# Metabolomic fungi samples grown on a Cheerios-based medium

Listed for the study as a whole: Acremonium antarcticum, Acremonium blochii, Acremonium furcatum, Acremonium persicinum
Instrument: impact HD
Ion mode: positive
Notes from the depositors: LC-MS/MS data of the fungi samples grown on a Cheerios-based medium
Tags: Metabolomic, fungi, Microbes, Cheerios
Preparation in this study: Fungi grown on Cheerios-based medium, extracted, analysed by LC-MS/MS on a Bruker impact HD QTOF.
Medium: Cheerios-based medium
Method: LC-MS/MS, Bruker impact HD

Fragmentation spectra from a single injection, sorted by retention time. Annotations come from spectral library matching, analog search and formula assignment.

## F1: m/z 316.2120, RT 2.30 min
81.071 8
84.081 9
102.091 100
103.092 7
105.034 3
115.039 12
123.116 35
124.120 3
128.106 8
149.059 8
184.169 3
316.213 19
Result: C16H30NO5+; most likely C16H29NO5 as [M+H]+. No structure assigned. Class: Fatty Acyls. (p = 0.91).
Annotated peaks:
- m/z 81.071 C6H9+
- m/z 84.081 C5H10N+
- m/z 102.091 C5H12NO+
- m/z 115.039 C5H7O3+
- m/z 123.116 C9H15+
- m/z 128.106 C7H14NO+
- m/z 149.059 C9H9O2+
- m/z 316.213 precursor
Chance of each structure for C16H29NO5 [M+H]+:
- COC(=O)CCC(=O)OCCN1C(C)(C)CC(O)CC1(C)C 0.11
- CC1(C)CC(OC(=O)CCCC(=O)O)CC(C)(C)N1CCO (in silico) 0.03
- COC(=O)CCC(=O)OC1CC(C)(C)N(CCO)C(C)(C)C1 (in silico) 0.03
- other 0.83

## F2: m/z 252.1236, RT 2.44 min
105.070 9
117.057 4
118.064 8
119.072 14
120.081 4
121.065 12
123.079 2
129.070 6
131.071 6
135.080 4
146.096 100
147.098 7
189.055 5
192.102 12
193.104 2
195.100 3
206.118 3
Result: C13H18NO4+; most likely C13H17NO4 as [M+H]+. No structure assigned. (p = 0.99).
Annotated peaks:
- m/z 105.070 C8H9+
- m/z 118.064 C8H8N+
- m/z 119.072 C8H9N+•
- m/z 121.065 C8H9O+
- m/z 129.070 C10H9+
- m/z 146.096 C10H12N+
- m/z 189.055 C11H9O3+ (C2H9NO lost)
- m/z 192.102 C11H14NO2+ (C2H4O2 lost)
Chance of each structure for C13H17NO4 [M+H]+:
- 1-methyl hydrogen 3-phenyl-2(s),2'(s)-iminodipropionate, COC(=O)C(Cc1ccccc1)NC(C)C(=O)O 0.24
- other 0.76

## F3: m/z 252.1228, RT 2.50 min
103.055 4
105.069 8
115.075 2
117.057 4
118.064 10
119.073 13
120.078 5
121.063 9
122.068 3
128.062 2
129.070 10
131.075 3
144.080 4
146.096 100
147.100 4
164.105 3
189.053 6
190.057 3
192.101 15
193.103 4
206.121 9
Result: C13H18NO4+; most likely C13H17NO4 as [M+H]+. No structure assigned. (p = 0.99).
Annotated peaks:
- m/z 103.055 C8H7+
- m/z 105.069 C8H9+
- m/z 118.064 C8H8N+
- m/z 119.073 C8H9N+•
- m/z 129.070 C10H9+
- m/z 144.080 C10H10N+
- m/z 146.096 C10H12N+
- m/z 189.053 C11H9O3+ (C2H9NO lost)
- m/z 192.101 C11H14NO2+ (C2H4O2 lost)
Chance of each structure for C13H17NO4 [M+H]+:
- 1-methyl hydrogen 3-phenyl-2(s),2'(s)-iminodipropionate, COC(=O)C(Cc1ccccc1)NC(C)C(=O)O 0.24
- other 0.76

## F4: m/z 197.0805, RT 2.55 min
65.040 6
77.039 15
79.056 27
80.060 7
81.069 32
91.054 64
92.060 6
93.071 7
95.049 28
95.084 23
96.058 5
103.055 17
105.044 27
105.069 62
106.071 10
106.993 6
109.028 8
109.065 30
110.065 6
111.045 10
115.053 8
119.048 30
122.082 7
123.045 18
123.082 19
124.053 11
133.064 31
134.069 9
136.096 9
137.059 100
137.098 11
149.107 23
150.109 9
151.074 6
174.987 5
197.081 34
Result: C10H13O4+; most likely C10H12O4 as [M+H]+. No structure assigned. (p = 0.97).
Annotated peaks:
- m/z 77.039 C6H5+
- m/z 81.069 C6H9+
- m/z 91.054 C7H7+
- m/z 95.049 C6H7O+
- m/z 103.055 C8H7+ (C2H6O4 lost)
- m/z 105.069 C8H9+ (C2H4O4 lost)
- m/z 109.028 C6H5O2+ (C4H8O2 lost)
- m/z 109.065 C7H9O+ (C3H4O3 lost)
- m/z 111.045 C6H7O2+ (C4H6O2 lost)
- m/z 115.053 C9H7+ (CH6O4 lost)
- m/z 119.048 C8H7O+ (C2H6O3 lost)
- m/z 133.064 C9H9O+ (CH2O2 + H2O lost)
- m/z 137.059 C8H9O2+ (C2H4O2 lost)
- m/z 197.081 precursor
Chance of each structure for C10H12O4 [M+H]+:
- 4-(2-methyl-6-oxopyran-3-yl)butanoic acid, Cc1oc(=O)ccc1CCCC(=O)O 0.07
- 5-methyl-5-[(E)-(2-oxooxolan-3-ylidene)methyl]oxolan-2-one, CC1(C=C2CCOC2=O)CCC(=O)O1 0.04
- other 0.89

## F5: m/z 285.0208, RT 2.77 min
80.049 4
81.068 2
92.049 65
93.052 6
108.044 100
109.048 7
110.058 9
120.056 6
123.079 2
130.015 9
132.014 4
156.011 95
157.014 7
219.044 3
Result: Sulfachloropyridazine, C10H9ClN4O2S, [M+H]+, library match (level 2). SMILES Nc1ccc(S(=O)(=O)Nc2ccc(Cl)nn2)cc1.
Annotated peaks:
- m/z 80.049 C5H6N+
- m/z 92.049 C6H6N+ (*c1ccc(N)cc1)
- m/z 108.044 C6H6NO+
- m/z 120.056 C6H6N3+
- m/z 156.011 C6H6NO2S+ (*S(=O)(=O)c1ccc(N)cc1)

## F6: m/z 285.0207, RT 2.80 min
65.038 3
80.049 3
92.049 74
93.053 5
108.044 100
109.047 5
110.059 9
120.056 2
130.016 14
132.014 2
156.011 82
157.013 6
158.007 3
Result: [M+H]+ of Sulfachloropyridazine (C10H9ClN4O2S); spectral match. Nc1ccc(S(=O)(=O)Nc2ccc(Cl)nn2)cc1.
Annotated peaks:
- m/z 65.038 C5H5+
- m/z 80.049 C5H6N+
- m/z 92.049 C6H6N+ (*c1ccc(N)cc1)
- m/z 108.044 C6H6NO+
- m/z 110.059 C6H8NO+
- m/z 130.016 C4H5ClN3+ (*Nc1ccc(Cl)nn1)
- m/z 156.011 C6H6NO2S+ (*S(=O)(=O)c1ccc(N)cc1)

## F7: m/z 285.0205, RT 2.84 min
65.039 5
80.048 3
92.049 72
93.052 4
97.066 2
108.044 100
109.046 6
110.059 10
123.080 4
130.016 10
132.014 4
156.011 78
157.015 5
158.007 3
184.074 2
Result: [M+H]+ of Sulfachloropyridazine (C10H9ClN4O2S); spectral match. Nc1ccc(S(=O)(=O)Nc2ccc(Cl)nn2)cc1.
Annotated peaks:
- m/z 65.039 C5H5+
- m/z 92.049 C6H6N+ (*c1ccc(N)cc1)
- m/z 108.044 C6H6NO+
- m/z 110.059 C6H8NO+
- m/z 130.016 C4H5ClN3+ (*Nc1ccc(Cl)nn1)
- m/z 156.011 C6H6NO2S+ (*S(=O)(=O)c1ccc(N)cc1)

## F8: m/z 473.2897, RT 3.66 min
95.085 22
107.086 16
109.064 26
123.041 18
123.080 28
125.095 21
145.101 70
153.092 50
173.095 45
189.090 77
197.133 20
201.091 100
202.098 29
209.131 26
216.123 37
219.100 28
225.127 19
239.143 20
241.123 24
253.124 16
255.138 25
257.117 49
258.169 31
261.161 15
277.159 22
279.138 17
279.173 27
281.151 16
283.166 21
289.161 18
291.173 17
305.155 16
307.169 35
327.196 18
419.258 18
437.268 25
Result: Ion formula C28H41O6+; adduct and structure open. (p = 0.99).
Annotated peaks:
- m/z 95.085 C7H11+
- m/z 107.086 C8H11+
- m/z 109.064 C7H9O+
- m/z 125.095 C8H13O+
- m/z 145.101 C11H13+
- m/z 173.095 C12H13O+
- m/z 189.090 C12H13O2+
- m/z 197.133 C15H17+
- m/z 201.091 C13H13O2+
- m/z 202.098 C13H14O2+•
- m/z 209.131 C16H17+
- m/z 225.127 C16H17O+
- m/z 255.138 C17H19O2+
- m/z 257.117 C16H17O3+
- m/z 279.173 C20H23O+
- m/z 437.268 C28H37O4+ (2 H2O lost)

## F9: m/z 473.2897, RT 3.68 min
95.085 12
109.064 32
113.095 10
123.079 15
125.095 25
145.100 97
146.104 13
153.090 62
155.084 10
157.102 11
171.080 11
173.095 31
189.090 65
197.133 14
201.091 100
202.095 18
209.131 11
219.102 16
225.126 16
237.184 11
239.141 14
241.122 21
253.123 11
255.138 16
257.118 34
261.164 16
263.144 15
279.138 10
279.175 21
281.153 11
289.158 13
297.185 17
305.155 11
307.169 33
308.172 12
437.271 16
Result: Ion formula C28H41O6+; adduct and structure open. (p = 0.99).
Annotated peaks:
- m/z 95.085 C7H11+
- m/z 109.064 C7H9O+
- m/z 113.095 C7H13O+
- m/z 125.095 C8H13O+
- m/z 145.100 C11H13+
- m/z 153.090 C9H13O2+
- m/z 155.084 C12H11+
- m/z 171.080 C12H11O+
- m/z 173.095 C12H13O+
- m/z 189.090 C12H13O2+
- m/z 201.091 C13H13O2+
- m/z 209.131 C16H17+
- m/z 225.126 C16H17O+
- m/z 237.184 C15H25O2+
- m/z 239.141 C17H19O+
- m/z 241.122 C16H17O2+
- m/z 255.138 C17H19O2+
- m/z 281.153 C19H21O2+

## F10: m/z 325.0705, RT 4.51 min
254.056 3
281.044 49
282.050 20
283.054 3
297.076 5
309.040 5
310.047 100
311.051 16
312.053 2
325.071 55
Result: [M+H]+ of Sterigmatocystin (C18H12O6); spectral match. COc1cc2c(c3oc4cccc(O)c4c(=O)c13)C1C=COC1O2.
Annotated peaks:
- m/z 281.044 C16H9O5+ (C2H4O lost)
- m/z 325.071 precursor

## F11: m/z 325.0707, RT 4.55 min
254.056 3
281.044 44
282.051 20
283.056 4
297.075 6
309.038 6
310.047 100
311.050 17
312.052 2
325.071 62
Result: Putatively Sterigmatocystin (C18H12O6, [M+H]+): C12OC=CC1c1c(cc(OC)c3c(=O)c4c(O)cccc4oc13)O2.
Annotated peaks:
- m/z 281.044 C16H9O5+ (C2H4O lost)
- m/z 282.051 C16H10O5+•
- m/z 297.075 C17H13O5+ (CO lost)
- m/z 309.038 C17H9O6+ (CH4 lost)
- m/z 310.047 C17H10O6+•
- m/z 325.071 precursor

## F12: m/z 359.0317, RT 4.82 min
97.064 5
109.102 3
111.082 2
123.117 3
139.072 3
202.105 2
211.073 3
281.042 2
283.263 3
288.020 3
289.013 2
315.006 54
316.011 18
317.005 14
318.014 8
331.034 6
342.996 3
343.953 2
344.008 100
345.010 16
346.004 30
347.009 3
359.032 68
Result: C18H12ClO6+; most likely C18H11ClO6 as [M+H]+. No structure assigned. (p = 0.97).
Annotated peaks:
- m/z 344.008 C17H9ClO6+•
- m/z 359.032 precursor

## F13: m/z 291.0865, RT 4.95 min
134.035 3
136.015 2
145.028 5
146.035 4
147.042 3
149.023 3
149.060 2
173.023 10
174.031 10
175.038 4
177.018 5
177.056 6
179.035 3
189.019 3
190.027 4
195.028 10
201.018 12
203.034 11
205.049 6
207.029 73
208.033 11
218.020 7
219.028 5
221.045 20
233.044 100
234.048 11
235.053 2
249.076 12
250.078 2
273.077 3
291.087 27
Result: C15H15O6+; most likely C15H14O6 as [M+H]+. No structure assigned. (p = 0.96).
Annotated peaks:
- m/z 145.028 C9H5O2+
- m/z 175.038 C10H7O3+
- m/z 177.018 C9H5O4+
- m/z 195.028 C9H7O5+ (C6H8O lost)
- m/z 203.034 C11H7O4+ (C4H8O2 lost)
- m/z 205.049 C11H9O4+ (C4H6O2 lost)
- m/z 207.029 C10H7O5+ (C5H8O lost)
- m/z 219.028 C11H7O5+ (C4H8O lost)
- m/z 221.045 C11H9O5+ (C4H6O lost)
- m/z 233.044 C12H9O5+ (C3H6O lost)
- m/z 291.087 precursor

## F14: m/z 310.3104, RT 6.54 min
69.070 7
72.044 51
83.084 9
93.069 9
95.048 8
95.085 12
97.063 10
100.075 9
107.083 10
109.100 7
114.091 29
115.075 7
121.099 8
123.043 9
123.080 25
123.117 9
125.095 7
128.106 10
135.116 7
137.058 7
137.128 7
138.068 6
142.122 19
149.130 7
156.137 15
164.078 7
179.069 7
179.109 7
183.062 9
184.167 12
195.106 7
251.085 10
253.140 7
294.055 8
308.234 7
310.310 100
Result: Ion formula C20H40NO+; adduct and structure open. (p = 0.94).
Annotated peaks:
- m/z 69.070 C5H9+
- m/z 72.044 C3H6NO+
- m/z 93.069 C7H9+
- m/z 95.048 C6H7O+
- m/z 95.085 C7H11+
- m/z 100.075 C5H10NO+
- m/z 109.100 C8H13+
- m/z 114.091 C6H12NO+
- m/z 123.117 C9H15+
- m/z 125.095 C8H13O+
- m/z 128.106 C7H14NO+
- m/z 135.116 C10H15+
- m/z 142.122 C8H16NO+
- m/z 156.137 C9H18NO+
- m/z 310.310 precursor
Chance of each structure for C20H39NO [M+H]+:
- N-pentylpentadec-9-enamide, CCCCCC=CCCCCCCCC(=O)NCCCCC 0.19
- other 0.81

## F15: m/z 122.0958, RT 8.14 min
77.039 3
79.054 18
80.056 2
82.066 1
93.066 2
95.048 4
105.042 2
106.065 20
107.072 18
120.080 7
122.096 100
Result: Ion formula C8H12N+; adduct and structure open. (p = 0.92).
Annotated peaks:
- m/z 77.039 C6H5+ (C2H7N lost)
- m/z 79.054 C6H7+ (C2H5N lost)
- m/z 106.065 C7H8N+ (CH4 lost)
- m/z 107.072 C7H9N+•
- m/z 122.096 precursor
